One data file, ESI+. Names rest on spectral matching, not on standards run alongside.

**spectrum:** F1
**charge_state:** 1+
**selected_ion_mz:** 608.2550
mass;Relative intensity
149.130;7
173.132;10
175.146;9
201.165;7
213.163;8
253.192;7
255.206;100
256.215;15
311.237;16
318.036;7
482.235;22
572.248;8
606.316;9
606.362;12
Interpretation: Formula C34H31F2N7O2 ([M+H]+), rings plus double bonds: 22. No structure assigned. It comes off at 221 s.
Peak formulas, by exact mass: 572.248 C34H31FN7O+ | 201.165 C12H22FO+ | 175.146 C13H19+

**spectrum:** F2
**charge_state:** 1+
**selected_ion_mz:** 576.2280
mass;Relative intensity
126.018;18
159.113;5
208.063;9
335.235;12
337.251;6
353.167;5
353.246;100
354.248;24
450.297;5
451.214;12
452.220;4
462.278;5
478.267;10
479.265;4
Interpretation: Composition C26H42NO9S2+; not identified further. Class: Steroids and steroid derivatives. Confidence 0.96. It comes off at 231 s.
Peak formulas, by exact mass: 452.220 C23H34NO8+ | 208.063 C7H14NO4S+ | 126.018 C5H4NO3+

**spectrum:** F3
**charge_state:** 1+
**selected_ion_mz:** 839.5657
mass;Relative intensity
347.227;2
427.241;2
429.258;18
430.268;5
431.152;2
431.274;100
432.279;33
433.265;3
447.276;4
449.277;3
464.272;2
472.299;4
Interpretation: Composition C48H80NaO10+; not identified further. Class: Steroids and steroid derivatives. Confidence 1.00. It comes off at 284 s.

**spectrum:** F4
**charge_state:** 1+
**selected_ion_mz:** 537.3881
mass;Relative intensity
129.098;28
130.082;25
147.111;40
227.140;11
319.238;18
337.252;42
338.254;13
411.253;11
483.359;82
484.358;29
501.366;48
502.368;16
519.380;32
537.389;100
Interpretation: Neutral formula C30H52N2O6 ([M+H]+); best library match Lys-CA, SMILES CC(CCC(=O)NC(CCCCN)C(=O)O)C1CCC2C3C(O)CC4CC(O)CCC4(C)C3CC(O)C12C. It comes off at 248 s.
Peak formulas, by exact mass: 537.389 precursor | 501.366 C30H49N2O4+ | 484.358 C27H50NO6+ | 319.238 C19H31N2O2+ | 227.140 C16H19O+ | 147.111 C6H15N2O2+ (*NC(CCCCN)C(=O)O)

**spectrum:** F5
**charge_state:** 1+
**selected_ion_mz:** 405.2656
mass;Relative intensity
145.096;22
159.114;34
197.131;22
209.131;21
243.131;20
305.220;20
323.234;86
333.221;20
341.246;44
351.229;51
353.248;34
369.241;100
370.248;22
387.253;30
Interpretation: [M+H]+ of C24H36O5. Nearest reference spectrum 3a-7,12-diketo-cholanic-acid, C1(=O)CC2C(C(=O)CC3CC(O)CCC32C)C2CCC(C(C)CCC(=O)O)C12C; the fit is partial, so an isomer is as likely. Belongs to Lipids and lipid-like molecules / Steroids and steroid derivatives. It comes off at 260 s.
Peak formulas, by exact mass: 369.241 C24H33O3+ | 351.229 C24H31O2+ | 341.246 C23H33O2+ | 333.221 C24H29O+ | 323.234 C23H31O+ | 209.131 C16H17+ | 197.131 C15H17+ | 159.114 C12H15+

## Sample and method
Source given for the study: animalia
Instrument: maXis
Preparation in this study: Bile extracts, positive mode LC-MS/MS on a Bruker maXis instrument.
Method: positive mode LC-MS/MS, maXis
Material: bile
Data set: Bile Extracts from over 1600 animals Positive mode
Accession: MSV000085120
